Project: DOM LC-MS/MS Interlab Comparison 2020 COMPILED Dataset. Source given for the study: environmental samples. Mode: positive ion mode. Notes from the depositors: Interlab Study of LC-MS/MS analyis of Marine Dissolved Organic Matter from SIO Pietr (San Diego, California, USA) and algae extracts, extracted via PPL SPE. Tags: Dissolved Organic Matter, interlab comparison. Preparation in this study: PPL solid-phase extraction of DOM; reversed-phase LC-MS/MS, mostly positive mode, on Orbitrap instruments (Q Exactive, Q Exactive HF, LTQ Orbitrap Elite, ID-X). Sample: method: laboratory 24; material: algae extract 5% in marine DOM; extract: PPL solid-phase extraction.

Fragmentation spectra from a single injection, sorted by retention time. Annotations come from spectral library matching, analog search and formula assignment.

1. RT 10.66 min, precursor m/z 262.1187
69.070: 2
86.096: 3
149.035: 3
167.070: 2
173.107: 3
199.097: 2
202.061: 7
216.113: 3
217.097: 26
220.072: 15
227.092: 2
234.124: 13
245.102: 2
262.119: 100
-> Imazapyr, C13H15N3O3, [M+H]+, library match (level 2). SMILES CC(C)C1(C)N=C(c2ncccc2C(=O)O)NC1=O A positional isomer or stereoisomer could give the same spectrum.
Peak assignments: 262.119: C13H16N3O3+ precursor; 234.124: C12H16N3O2+ (CO lost); 220.072: C10H10N3O3+ (C3H6 lost); 217.097: C12H13N2O2+ (CH3NO lost); 216.113: C12H14N3O+ (CH2O2 lost); 202.061: C10H8N3O2+ (C3H8O lost); 173.107: C11H13N2+ (C2H3NO3 lost); 149.035: C7H5N2O2+; 86.096: C5H12N+; 69.070: C5H9+

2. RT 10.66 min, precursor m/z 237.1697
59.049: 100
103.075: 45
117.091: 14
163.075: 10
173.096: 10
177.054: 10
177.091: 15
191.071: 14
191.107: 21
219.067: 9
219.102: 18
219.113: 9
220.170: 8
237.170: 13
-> Likely formula C11H24O5 ([M+H]+, ion C11H25O5+).
Peak assignments: 237.170: C11H25O5+ precursor; 117.091: C6H13O2+; 103.075: C5H11O2+; 59.049: C3H7O+

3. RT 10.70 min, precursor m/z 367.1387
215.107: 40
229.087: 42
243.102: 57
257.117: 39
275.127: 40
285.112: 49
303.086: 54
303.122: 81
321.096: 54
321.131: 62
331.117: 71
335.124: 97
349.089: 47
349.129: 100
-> Likely formula C18H22O8 ([M+H]+, ion C18H23O8+).
Peak assignments: 349.129: C18H21O7+ (H2O lost); 321.096: C16H17O7+ (C2H6O lost); 303.086: C16H15O6+ (C2H8O2 lost); 285.112: C17H17O4+ (CH6O4 lost); 275.127: C16H19O4+ (C2H4O4 lost); 257.117: C16H17O3+; 243.102: C15H15O3+; 229.087: C14H13O3+; 215.107: C14H15O2+

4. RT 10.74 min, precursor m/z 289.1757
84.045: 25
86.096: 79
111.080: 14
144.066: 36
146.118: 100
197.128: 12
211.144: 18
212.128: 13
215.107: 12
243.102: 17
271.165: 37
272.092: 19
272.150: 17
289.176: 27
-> Likely formula C13H24N2O5 ([M+H]+, ion C13H25N2O5+). Class: Carboxylic acids and derivatives.
Peak assignments: 289.176: C13H25N2O5+ precursor; 272.150: C13H22NO5+ (NH3 lost); 271.165: C13H23N2O4+ (H2O lost); 212.128: C11H18NO3+ (C2H7NO2 lost); 211.144: C11H19N2O2+ (C2H6O3 lost); 146.118: C7H16NO2+; 144.066: C6H10NO3+; 111.080: C7H11O+; 86.096: C5H12N+; 84.045: C4H6NO+

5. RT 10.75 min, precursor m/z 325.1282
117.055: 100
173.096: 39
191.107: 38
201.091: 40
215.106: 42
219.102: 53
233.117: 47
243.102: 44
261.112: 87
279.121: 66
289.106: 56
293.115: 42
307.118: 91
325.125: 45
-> Likely formula C16H20O7 ([M+H]+, ion C16H21O7+).
Peak assignments: 325.125: C16H21O7+ precursor; 307.118: C16H19O6+ (H2O lost); 261.112: C15H17O4+ (CH2O2 + H2O lost); 243.102: C15H15O3+ (CH6O4 lost); 233.117: C14H17O3+ (C2H4O4 lost); 219.102: C13H15O3+; 215.106: C14H15O2+; 201.091: C13H13O2+; 191.107: C12H15O2+; 173.096: C12H13O+; 117.055: C5H9O3+

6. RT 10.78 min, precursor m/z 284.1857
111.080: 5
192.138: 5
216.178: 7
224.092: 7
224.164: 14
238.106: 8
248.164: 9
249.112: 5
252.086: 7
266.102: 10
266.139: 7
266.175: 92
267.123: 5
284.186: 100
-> Ion formula C15H26NO4+; adduct and structure open.
Peak assignments: 284.186: C15H26NO4+ precursor; 266.175: C15H24NO3+ (H2O lost); 248.164: C15H22NO2+ (2 H2O lost); 224.164: C13H22NO2+ (C2H4O2 lost); 192.138: C12H18NO+ (C3H8O3 lost); 111.080: C7H11O+

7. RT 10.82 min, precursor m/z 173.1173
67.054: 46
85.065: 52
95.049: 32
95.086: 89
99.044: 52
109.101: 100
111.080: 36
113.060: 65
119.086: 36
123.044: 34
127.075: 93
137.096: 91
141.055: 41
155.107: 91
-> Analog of gamma-Decalactone (CCCCCCC1CCC(=O)O1); mass difference +1.9793, +O -CH2. Ion C9H17O3+, neutral C9H16O3. The formula is firmer than the structure.
Peak assignments: 155.107: C9H15O2+ (H2O lost); 137.096: C9H13O+ (2 H2O lost); 127.075: C7H11O2+ (C2H6O lost); 119.086: C9H11+ (3 H2O lost); 113.060: C6H9O2+ (C3H8O lost); 111.080: C7H11O+ (C2H6O2 lost); 109.101: C8H13+ (CH2O2 + H2O lost); 99.044: C5H7O2+ (C4H10O lost); 95.086: C7H11+ (C2H6O3 lost); 95.049: C6H7O+ (C3H10O2 lost); 85.065: C5H9O+ (C4H8O2 lost); 67.054: C5H7+

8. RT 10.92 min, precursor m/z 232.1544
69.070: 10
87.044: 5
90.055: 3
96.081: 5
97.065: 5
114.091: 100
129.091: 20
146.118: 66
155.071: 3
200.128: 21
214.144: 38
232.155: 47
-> Ion formula C11H22NO4+; adduct and structure open.
Peak assignments: 232.155: C11H22NO4+ precursor; 214.144: C11H20NO3+ (H2O lost); 200.128: C10H18NO3+ (CH4O lost); 146.118: C7H16NO2+ (C4H6O2 lost); 129.091: C7H13O2+; 114.091: C6H12NO+; 97.065: C6H9O+; 96.081: C6H10N+; 87.044: C4H7O2+; 69.070: C5H9+

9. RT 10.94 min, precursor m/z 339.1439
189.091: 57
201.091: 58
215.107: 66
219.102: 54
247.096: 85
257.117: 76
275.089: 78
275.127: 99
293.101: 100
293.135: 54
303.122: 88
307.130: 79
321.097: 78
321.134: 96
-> Likely formula C17H22O7 ([M+H]+, ion C17H23O7+).
Peak assignments: 321.134: C17H21O6+ (H2O lost); 303.122: C17H19O5+ (2 H2O lost); 293.101: C15H17O6+ (C2H6O lost); 275.127: C16H19O4+ (CH2O2 + H2O lost); 257.117: C16H17O3+ (CH6O4 lost); 247.096: C14H15O4+ (C3H8O3 lost); 219.102: C13H15O3+; 215.107: C14H15O2+; 201.091: C13H13O2+; 189.091: C12H13O2+

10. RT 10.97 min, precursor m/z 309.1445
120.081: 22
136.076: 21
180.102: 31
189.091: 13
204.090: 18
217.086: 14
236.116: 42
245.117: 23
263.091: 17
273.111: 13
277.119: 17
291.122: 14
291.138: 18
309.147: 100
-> No annotation.

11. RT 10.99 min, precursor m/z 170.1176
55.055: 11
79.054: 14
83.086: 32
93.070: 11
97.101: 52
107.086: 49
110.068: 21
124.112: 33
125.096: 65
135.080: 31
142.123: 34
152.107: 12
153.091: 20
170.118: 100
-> Ion formula C9H16NO2+; adduct and structure open.
Ranked candidates for C9H17NO3 [M+H-H2O]+: 9-amino-9-oxononanoic acid, NC(=O)CCCCCCCC(=O)O, p=0.10; none of these, p=0.90
Peak assignments: 170.118: C9H16NO2+ precursor; 153.091: C9H13O2+ (NH3 lost); 152.107: C9H14NO+ (H2O lost); 142.123: C8H16NO+ (CO lost); 135.080: C9H11O+ (H2O + NH3 lost); 125.096: C8H13O+ (CH3NO lost); 124.112: C8H14N+ (CH2O2 lost); 107.086: C8H11+ (CH5NO2 lost); 97.101: C7H13+ (C2H3NO2 lost); 93.070: C7H9+ (C2H7NO2 lost); 83.086: C6H11+ (C3H5NO2 lost); 79.054: C6H7+ (C3H9NO2 lost); 55.055: C4H7+

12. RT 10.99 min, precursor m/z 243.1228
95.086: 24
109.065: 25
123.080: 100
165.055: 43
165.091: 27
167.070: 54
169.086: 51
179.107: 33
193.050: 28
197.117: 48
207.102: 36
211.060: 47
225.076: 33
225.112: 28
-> Likely formula C12H18O5 ([M+H]+, ion C12H19O5+).
Peak assignments: 225.112: C12H17O4+ (H2O lost); 207.102: C12H15O3+ (2 H2O lost); 197.117: C11H17O3+ (CH2O2 lost); 179.107: C11H15O2+ (CH2O2 + H2O lost); 169.086: C9H13O3+ (C3H6O2 lost); 167.070: C9H11O3+ (C3H8O2 lost); 165.091: C10H13O2+ (C2H6O3 lost); 165.055: C9H9O3+ (C3H10O2 lost); 123.080: C8H11O+; 109.065: C7H9O+; 95.086: C7H11+

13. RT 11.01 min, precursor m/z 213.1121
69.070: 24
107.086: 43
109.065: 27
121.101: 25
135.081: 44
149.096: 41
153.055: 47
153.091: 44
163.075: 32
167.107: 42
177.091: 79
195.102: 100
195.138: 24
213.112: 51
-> No annotation.

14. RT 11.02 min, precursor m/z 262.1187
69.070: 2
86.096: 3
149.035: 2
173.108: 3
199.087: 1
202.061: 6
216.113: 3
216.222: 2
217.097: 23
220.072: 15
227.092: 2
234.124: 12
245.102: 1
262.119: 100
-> [M+H]+, C13H15N3O3, CC(C)C1(C)N=C(c2ncccc2C(=O)O)NC1=O, Imazapyr [level 2].
Peak assignments: 262.119: C13H16N3O3+ precursor; 234.124: C12H16N3O2+ (CO lost); 220.072: C10H10N3O3+ (C3H6 lost); 217.097: C12H13N2O2+ (CH3NO lost); 216.113: C12H14N3O+ (CH2O2 lost); 202.061: C10H8N3O2+ (C3H8O lost); 199.087: C12H11N2O+ (CH5NO2 lost); 173.108: C11H13N2+ (C2H3NO3 lost); 149.035: C7H5N2O2+; 86.096: C5H12N+; 69.070: C5H9+

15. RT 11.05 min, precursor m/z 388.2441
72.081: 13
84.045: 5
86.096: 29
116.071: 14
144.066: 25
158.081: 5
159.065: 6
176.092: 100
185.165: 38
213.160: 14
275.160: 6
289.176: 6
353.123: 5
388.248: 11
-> Likely formula C18H33N3O6 ([M+H]+, ion C18H34N3O6+).
Peak assignments: 388.248: C18H34N3O6+ precursor; 289.176: C13H25N2O5+ (C5H9NO lost); 275.160: C12H23N2O5+; 213.160: C11H21N2O2+; 185.165: C10H21N2O+; 176.092: C7H14NO4+; 159.065: C7H11O4+; 158.081: C7H12NO3+; 144.066: C6H10NO3+; 116.071: C5H10NO2+; 86.096: C5H12N+; 84.045: C4H6NO+; 72.081: C4H10N+

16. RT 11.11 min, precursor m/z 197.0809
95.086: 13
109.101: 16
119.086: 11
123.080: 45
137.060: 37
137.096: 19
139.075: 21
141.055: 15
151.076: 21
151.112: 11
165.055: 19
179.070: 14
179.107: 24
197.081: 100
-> Ion formula C10H13O4+; adduct and structure open.
Peak assignments: 197.081: C10H13O4+ precursor; 179.070: C10H11O3+ (H2O lost); 165.055: C9H9O3+ (CH4O lost); 151.076: C9H11O2+ (CH2O2 lost); 141.055: C7H9O3+ (C3H4O lost); 139.075: C8H11O2+ (C2H2O2 lost); 137.060: C8H9O2+ (C2H4O2 lost); 123.080: C8H11O+ (C2H2O3 lost); 119.086: C9H11+ (CH2O4 lost); 109.101: C8H13+ (C2O4 lost); 95.086: C7H11+

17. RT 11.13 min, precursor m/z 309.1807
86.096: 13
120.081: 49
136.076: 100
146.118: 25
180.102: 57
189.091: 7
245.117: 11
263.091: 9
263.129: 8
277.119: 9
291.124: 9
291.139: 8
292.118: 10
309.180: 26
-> Likely formula C16H24N2O4 ([M+H]+, ion C16H25N2O4+).
Peak assignments: 309.180: C16H25N2O4+ precursor; 263.129: C15H19O4+ (CH6N2 lost); 245.117: C15H17O3+ (CH8N2O lost); 189.091: C12H13O2+; 180.102: C10H14NO2+; 146.118: C7H16NO2+; 136.076: C8H10NO+; 120.081: C8H10N+; 86.096: C5H12N+

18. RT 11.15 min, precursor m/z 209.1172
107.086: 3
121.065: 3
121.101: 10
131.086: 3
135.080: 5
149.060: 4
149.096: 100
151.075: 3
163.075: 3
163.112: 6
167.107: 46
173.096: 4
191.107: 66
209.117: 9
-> Ion formula C12H17O3+; adduct and structure open.
Peak assignments: 209.117: C12H17O3+ precursor; 191.107: C12H15O2+ (H2O lost); 167.107: C10H15O2+ (C2H2O lost); 163.112: C11H15O+ (CH2O2 lost); 149.096: C10H13O+ (C2H4O2 lost); 135.080: C9H11O+ (C3H6O2 lost); 121.101: C9H13+ (C3H4O3 lost)

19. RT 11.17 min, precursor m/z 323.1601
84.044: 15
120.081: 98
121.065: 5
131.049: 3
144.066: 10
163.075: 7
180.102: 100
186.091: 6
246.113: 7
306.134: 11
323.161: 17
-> Ion formula C16H23N2O5+; adduct and structure open.
Peak assignments: 323.161: C16H23N2O5+ precursor; 306.134: C16H20NO5+ (NH3 lost); 246.113: C14H16NO3+ (C2H7NO2 lost); 186.091: C12H12NO+; 180.102: C10H14NO2+; 163.075: C10H11O2+; 144.066: C6H10NO3+; 121.065: C8H9O+; 120.081: C8H10N+; 84.044: C4H6NO+

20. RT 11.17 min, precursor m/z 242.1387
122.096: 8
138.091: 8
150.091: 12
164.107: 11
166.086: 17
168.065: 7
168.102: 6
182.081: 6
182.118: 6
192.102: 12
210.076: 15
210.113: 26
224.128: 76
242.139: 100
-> Likely formula C12H19NO4 ([M+H]+, ion C12H20NO4+).
Peak assignments: 242.139: C12H20NO4+ precursor; 224.128: C12H18NO3+ (H2O lost); 210.113: C11H16NO3+ (CH4O lost); 192.102: C11H14NO2+ (CH6O2 lost); 182.118: C10H16NO2+ (C2H4O2 lost); 182.081: C9H12NO3+ (C3H8O lost); 168.102: C9H14NO2+ (C3H6O2 lost); 168.065: C8H10NO3+ (C4H10O lost); 166.086: C9H12NO2+ (C3H8O2 lost); 164.107: C10H14NO+ (C2H6O3 lost); 150.091: C9H12NO+ (C3H8O3 lost); 138.091: C8H12NO+; 122.096: C8H12N+
